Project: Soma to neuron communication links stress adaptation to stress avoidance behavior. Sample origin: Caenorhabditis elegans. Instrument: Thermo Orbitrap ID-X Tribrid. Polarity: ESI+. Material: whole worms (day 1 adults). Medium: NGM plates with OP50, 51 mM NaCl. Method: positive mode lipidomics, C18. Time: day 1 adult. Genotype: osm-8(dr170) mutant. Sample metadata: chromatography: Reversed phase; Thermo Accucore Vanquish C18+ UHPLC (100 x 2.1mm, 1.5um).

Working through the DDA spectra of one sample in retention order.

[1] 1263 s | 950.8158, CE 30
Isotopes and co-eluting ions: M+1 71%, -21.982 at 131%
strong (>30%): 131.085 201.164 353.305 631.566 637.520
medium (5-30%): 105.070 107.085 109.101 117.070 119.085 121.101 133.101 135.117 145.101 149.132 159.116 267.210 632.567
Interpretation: Ion C61H108NO6+, likely [M+NH4]+ of C61H104O6; structure open. Class: Glycerolipids. Estimated probability 0.99.
Peak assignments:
- 637.520 = C42H69O4+
- 631.566 = C41H75O4+
- 353.305 = C22H41O3+
- 267.210 = C20H27+
- 201.164 = C15H21+
- 159.116 = C12H15+
- 149.132 = C11H17+
- 145.101 = C11H13+
- 135.117 = C10H15+
- 133.101 = C10H13+
- 131.085 = C10H11+
- 121.101 = C9H13+
- 119.085 = C9H11+
- 117.070 = C9H9+
- 109.101 = C8H13+
- 107.085 = C8H11+
- 105.070 = C8H9+

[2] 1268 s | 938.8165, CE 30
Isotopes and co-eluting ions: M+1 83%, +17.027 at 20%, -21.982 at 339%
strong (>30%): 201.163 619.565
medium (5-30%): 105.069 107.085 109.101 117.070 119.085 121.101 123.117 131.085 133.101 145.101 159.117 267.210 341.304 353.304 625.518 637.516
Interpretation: Ion C60H108NO6+, likely [M+NH4]+ of C60H104O6; structure open. Class: Glycerolipids. Estimated probability 1.00.
Peak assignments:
- 625.518 = C41H69O4+
- 619.565 = C40H75O4+
- 353.304 = C22H41O3+
- 341.304 = C21H41O3+
- 267.210 = C20H27+
- 201.163 = C15H21+
- 159.117 = C12H15+
- 145.101 = C11H13+
- 133.101 = C10H13+
- 131.085 = C10H11+
- 123.117 = C9H15+
- 121.101 = C9H13+
- 119.085 = C9H11+
- 117.070 = C9H9+
- 109.101 = C8H13+
- 107.085 = C8H11+
- 105.069 = C8H9+

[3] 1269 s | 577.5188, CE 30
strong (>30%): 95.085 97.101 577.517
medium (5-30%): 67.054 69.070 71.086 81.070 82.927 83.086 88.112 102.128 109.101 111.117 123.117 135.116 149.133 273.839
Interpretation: Ion formula probably C37H69O4+.
Peak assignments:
- 577.517 = precursor
- 135.116 = C10H15+
- 123.117 = C9H15+
- 111.117 = C8H15+
- 109.101 = C8H13+
- 97.101 = C7H13+
- 95.085 = C7H11+
- 83.086 = C6H11+
- 81.070 = C6H9+
- 71.086 = C5H11+
- 69.070 = C5H9+
- 67.054 = C5H7+

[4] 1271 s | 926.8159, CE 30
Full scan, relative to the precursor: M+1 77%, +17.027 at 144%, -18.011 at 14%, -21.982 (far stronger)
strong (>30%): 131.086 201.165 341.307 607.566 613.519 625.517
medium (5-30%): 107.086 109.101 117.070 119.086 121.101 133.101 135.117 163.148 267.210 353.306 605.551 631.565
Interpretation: Composition C59H108NO6+; not identified further. Class: Glycerolipids. Estimated probability 0.97.
Peak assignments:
- 631.565 = C41H75O4+
- 625.517 = C41H69O4+
- 613.519 = C40H69O4+
- 607.566 = C39H75O4+
- 605.551 = C39H73O4+
- 353.306 = C25H39N+•
- 341.307 = C24H39N+•
- 267.210 = C20H27+
- 163.148 = C12H19+
- 135.117 = C10H15+
- 133.101 = C10H13+
- 131.086 = C10H11+
- 121.101 = C9H13+
- 119.086 = C9H11+
- 117.070 = C9H9+
- 109.101 = C8H13+
- 107.086 = C8H11+

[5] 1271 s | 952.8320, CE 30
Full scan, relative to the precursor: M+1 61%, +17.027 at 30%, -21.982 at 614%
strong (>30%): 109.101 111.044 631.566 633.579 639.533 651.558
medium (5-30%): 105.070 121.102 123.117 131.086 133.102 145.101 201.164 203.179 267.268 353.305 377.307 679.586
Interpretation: Composition C61H110NO6+; not identified further. Class: Glycerolipids. Estimated probability 1.00.
Peak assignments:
- 679.586 = C42H79O6+
- 651.558 = C43H73NO3+•
- 639.533 = C42H71O4+
- 633.579 = C41H77O4+
- 631.566 = C41H75O4+
- 377.307 = C27H39N+•
- 353.305 = C22H41O3+
- 267.268 = C18H35O+
- 203.179 = C15H23+
- 201.164 = C15H21+
- 145.101 = C11H13+
- 133.102 = C10H13+
- 131.086 = C10H11+
- 123.117 = C9H15+
- 121.102 = C9H13+
- 111.044 = C6H7O2+
- 109.101 = C8H13+
- 105.070 = C8H9+

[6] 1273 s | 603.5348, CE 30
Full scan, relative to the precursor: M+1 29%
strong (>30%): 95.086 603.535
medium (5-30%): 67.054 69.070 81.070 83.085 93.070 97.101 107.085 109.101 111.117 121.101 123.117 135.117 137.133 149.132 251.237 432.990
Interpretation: Composition C39H71O4+; not identified further. Class: Glycerolipids. Estimated probability 1.00.
Peak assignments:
- 603.535 = precursor
- 251.237 = C17H31O+
- 149.132 = C11H17+
- 137.133 = C10H17+
- 135.117 = C10H15+
- 123.117 = C9H15+
- 121.101 = C9H13+
- 111.117 = C8H15+
- 109.101 = C8H13+
- 107.085 = C8H11+
- 97.101 = C7H13+
- 95.086 = C7H11+
- 93.070 = C7H9+
- 83.085 = C6H11+
- 81.070 = C6H9+
- 69.070 = C5H9+
- 67.054 = C5H7+

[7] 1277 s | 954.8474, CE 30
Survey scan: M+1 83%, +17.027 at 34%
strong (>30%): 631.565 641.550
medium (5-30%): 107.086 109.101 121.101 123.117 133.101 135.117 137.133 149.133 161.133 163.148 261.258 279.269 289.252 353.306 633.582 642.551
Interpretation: [M+NH4]+ of TG 58:5, C61H108O6 (rule-based lipid annotation).
Peak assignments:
- 641.550 = C42H73O4+
- 633.582 = C41H77O4+
- 631.565 = C41H75O4+
- 289.252 = C20H33O+
- 261.258 = C19H33+
- 163.148 = C12H19+
- 161.133 = C12H17+
- 149.133 = C11H17+
- 137.133 = C10H17+
- 135.117 = C10H15+
- 133.101 = C10H13+
- 123.117 = C9H15+
- 121.101 = C9H13+
- 109.101 = C8H13+
- 107.086 = C8H11+

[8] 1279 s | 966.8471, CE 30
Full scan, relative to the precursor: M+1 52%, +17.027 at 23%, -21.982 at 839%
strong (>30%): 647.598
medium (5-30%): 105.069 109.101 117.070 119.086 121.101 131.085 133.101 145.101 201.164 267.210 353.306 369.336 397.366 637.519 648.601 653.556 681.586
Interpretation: Composition C62H112NO6+; not identified further. Class: Glycerolipids. Estimated probability 1.00.
Peak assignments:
- 637.519 = C42H69O4+
- 397.366 = C25H49O3+
- 369.336 = C23H45O3+
- 353.306 = C25H39N+•
- 267.210 = C20H27+
- 201.164 = C15H21+
- 145.101 = C11H13+
- 133.101 = C10H13+
- 131.085 = C10H11+
- 121.101 = C9H13+
- 119.086 = C9H11+
- 117.070 = C9H9+
- 109.101 = C8H13+
- 105.069 = C8H9+

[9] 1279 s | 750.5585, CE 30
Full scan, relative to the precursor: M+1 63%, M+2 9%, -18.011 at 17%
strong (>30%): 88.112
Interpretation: Unknown.

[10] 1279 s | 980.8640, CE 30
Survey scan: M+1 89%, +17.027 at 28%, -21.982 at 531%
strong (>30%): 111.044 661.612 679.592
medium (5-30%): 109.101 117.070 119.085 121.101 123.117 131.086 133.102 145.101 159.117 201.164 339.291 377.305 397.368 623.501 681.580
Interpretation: Composition C63H114NO6+; not identified further. Class: Glycerolipids. Estimated probability 0.99.
Peak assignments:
- 681.580 = C45H77O4+
- 661.612 = C43H81O4+
- 623.501 = C41H67O4+
- 397.368 = C28H47N+•
- 377.305 = C24H41O3+
- 339.291 = C24H37N+•
- 201.164 = C15H21+
- 159.117 = C12H15+
- 145.101 = C11H13+
- 133.102 = C10H13+
- 131.086 = C10H11+
- 123.117 = C9H15+
- 121.101 = C9H13+
- 119.085 = C9H11+
- 117.070 = C9H9+
- 111.044 = C6H7O2+
- 109.101 = C8H13+

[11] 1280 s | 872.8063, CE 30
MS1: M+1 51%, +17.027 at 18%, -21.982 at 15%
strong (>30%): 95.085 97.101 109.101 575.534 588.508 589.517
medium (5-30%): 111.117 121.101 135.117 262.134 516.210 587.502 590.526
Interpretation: Ion C56H106NO5+, likely [M+NH4]+ of C56H102O5; structure open. Class: Glycerolipids. Estimated probability 0.96.
Peak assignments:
- 590.526 = C38H70O4+•
- 589.517 = C38H69O4+
- 587.502 = C38H67O4+
- 135.117 = C10H15+
- 121.101 = C9H13+
- 111.117 = C8H15+
- 109.101 = C8H13+
- 97.101 = C7H13+
- 95.085 = C7H11+

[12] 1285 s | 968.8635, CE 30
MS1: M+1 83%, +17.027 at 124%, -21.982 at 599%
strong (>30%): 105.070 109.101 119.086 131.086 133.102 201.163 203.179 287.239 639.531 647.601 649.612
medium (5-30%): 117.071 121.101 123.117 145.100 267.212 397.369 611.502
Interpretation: Composition C62H114NO6+; not identified further. Class: Glycerolipids. Estimated probability 0.99.
Peak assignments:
- 649.612 = C42H81O4+
- 647.601 = C45H77NO+•
- 611.502 = C40H67O4+
- 397.369 = C28H47N+•
- 203.179 = C15H23+
- 201.163 = C15H21+
- 145.100 = C11H13+
- 133.102 = C10H13+
- 131.086 = C10H11+
- 123.117 = C9H15+
- 121.101 = C9H13+
- 119.086 = C9H11+
- 117.071 = C9H9+
- 109.101 = C8H13+
- 105.070 = C8H9+

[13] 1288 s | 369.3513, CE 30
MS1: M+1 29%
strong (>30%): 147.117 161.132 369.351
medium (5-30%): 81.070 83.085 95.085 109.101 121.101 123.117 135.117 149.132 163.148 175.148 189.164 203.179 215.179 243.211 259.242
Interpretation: Composition C27H45+; not identified further. Class: Steroids and steroid derivatives. Estimated probability 1.00.
Peak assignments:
- 369.351 = precursor
- 259.242 = C19H31+
- 243.211 = C18H27+
- 215.179 = C16H23+
- 203.179 = C15H23+
- 189.164 = C14H21+
- 175.148 = C13H19+
- 163.148 = C12H19+
- 161.132 = C12H17+
- 149.132 = C11H17+
- 147.117 = C11H15+
- 135.117 = C10H15+
- 123.117 = C9H15+
- 121.101 = C9H13+
- 109.101 = C8H13+
- 95.085 = C7H11+
- 83.085 = C6H11+
- 81.070 = C6H9+

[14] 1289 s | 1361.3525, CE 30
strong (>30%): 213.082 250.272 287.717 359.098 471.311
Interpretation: Unknown.

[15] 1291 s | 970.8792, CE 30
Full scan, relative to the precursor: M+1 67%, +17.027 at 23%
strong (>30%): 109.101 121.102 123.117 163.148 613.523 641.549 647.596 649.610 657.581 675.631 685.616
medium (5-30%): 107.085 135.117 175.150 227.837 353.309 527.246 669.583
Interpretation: [M+NH4]+ of TG 59:4, C62H112O6 (rule-based lipid annotation).
Peak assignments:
- 657.581 = C43H77O4+
- 647.596 = C42H79O4+
- 641.549 = C42H73O4+
- 163.148 = C12H19+
- 135.117 = C10H15+
- 123.117 = C9H15+
- 121.102 = C9H13+
- 109.101 = C8H13+
- 107.085 = C8H11+

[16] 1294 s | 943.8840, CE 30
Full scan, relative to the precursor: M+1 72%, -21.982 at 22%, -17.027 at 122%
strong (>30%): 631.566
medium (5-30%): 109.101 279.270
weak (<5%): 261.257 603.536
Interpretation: Unassigned.

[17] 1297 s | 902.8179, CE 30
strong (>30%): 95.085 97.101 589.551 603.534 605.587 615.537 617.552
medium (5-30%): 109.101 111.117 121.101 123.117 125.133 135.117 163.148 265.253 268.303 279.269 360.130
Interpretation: Ion C57H108NO6+, likely [M+NH4]+ of C57H104O6; structure open. Class: Glycerolipids. Estimated probability 0.97.
Peak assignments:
- 605.587 = C40H77O3+
- 603.534 = C39H71O4+
- 265.253 = C18H33O+
- 163.148 = C12H19+
- 135.117 = C10H15+
- 125.133 = C9H17+
- 123.117 = C9H15+
- 121.101 = C9H13+
- 111.117 = C8H15+
- 109.101 = C8H13+
- 97.101 = C7H13+
- 95.085 = C7H11+

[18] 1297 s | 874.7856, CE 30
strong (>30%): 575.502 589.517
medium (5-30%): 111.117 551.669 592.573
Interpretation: Ion C55H104NO6+, likely [M+NH4]+ of C55H100O6; structure open. Class: Glycerolipids. Estimated probability 0.94.
Peak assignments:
- 589.517 = C38H69O4+
- 575.502 = C37H67O4+
- 111.117 = C8H15+

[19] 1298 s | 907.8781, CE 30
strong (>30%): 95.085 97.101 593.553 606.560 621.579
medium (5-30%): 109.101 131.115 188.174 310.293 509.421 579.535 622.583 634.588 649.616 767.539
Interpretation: Composition C57H115N2O5+; not identified further. Another ion of the same compound would help confirm this. Estimated probability 0.95.
Peak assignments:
- 621.579 = C40H77O4+
- 579.535 = C37H71O4+
- 109.101 = C8H13+
- 97.101 = C7H13+
- 95.085 = C7H11+

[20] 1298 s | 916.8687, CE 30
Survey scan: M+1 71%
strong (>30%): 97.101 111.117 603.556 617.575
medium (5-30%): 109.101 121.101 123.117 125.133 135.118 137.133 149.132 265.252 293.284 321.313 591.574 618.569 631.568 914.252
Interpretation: Composition C59H114NO5+; not identified further. Class: Glycerolipids. Estimated probability 0.98.
Peak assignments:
- 617.575 = C40H75NO3+•
- 603.556 = C39H73NO3+•
- 265.252 = C18H33O+
- 149.132 = C11H17+
- 137.133 = C10H17+
- 135.118 = C10H15+
- 125.133 = C9H17+
- 123.117 = C9H15+
- 121.101 = C9H13+
- 111.117 = C8H15+
- 109.101 = C8H13+
- 97.101 = C7H13+

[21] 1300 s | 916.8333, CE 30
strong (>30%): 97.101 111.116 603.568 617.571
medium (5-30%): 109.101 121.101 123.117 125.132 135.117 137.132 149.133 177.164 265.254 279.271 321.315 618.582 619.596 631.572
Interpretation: Ion formula probably C58H110NO6+.
Peak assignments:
- 618.582 = C40H76NO3+
- 617.571 = C37H77O6+
- 321.315 = C22H41O+
- 177.164 = C13H21+
- 149.133 = C11H17+
- 137.132 = C10H17+
- 135.117 = C10H15+
- 125.132 = C9H17+
- 123.117 = C9H15+
- 121.101 = C9H13+
- 111.116 = C8H15+
- 109.101 = C8H13+
- 97.101 = C7H13+

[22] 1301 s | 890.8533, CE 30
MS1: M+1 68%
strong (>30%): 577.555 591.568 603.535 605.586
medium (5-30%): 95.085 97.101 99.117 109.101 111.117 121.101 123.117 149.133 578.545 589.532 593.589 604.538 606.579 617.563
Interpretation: Ion formula probably C57H112NO5+.
Peak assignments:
- 605.586 = C40H77O3+
- 591.568 = C39H75O3+
- 577.555 = C38H73O3+
- 149.133 = C11H17+
- 123.117 = C9H15+
- 121.101 = C9H13+
- 111.117 = C8H15+
- 109.101 = C8H13+
- 99.117 = C7H15+
- 97.101 = C7H13+
- 95.085 = C7H11+

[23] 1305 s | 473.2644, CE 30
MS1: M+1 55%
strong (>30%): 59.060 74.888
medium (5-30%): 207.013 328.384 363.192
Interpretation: Unassigned.

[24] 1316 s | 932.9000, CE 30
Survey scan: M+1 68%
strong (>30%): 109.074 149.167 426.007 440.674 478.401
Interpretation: No annotation.

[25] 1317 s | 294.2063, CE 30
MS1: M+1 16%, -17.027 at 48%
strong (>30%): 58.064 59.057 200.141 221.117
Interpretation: Composition C17H28NO3+; not identified further. Estimated probability 0.97.
Peak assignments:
- 221.117 = C13H17O3+

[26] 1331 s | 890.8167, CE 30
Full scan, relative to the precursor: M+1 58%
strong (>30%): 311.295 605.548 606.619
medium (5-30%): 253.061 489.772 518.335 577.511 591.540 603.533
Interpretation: Composition C56H108NO6+; not identified further. Class: Glycerolipids. Estimated probability 0.92.
Peak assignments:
- 606.619 = C40H80NO2+
- 605.548 = C39H73O4+
- 603.533 = C39H71O4+
- 311.295 = C20H39O2+

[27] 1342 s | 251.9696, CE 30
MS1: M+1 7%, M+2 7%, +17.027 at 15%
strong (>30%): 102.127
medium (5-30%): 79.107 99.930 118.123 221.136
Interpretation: No confident match or formula.

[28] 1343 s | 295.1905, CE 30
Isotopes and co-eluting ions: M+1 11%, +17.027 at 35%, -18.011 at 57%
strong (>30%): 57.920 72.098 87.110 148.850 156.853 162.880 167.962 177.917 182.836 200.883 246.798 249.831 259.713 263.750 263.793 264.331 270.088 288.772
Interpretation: Unknown.

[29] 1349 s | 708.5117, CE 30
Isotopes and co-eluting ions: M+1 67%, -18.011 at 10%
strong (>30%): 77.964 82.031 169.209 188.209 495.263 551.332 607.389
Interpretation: Unknown.
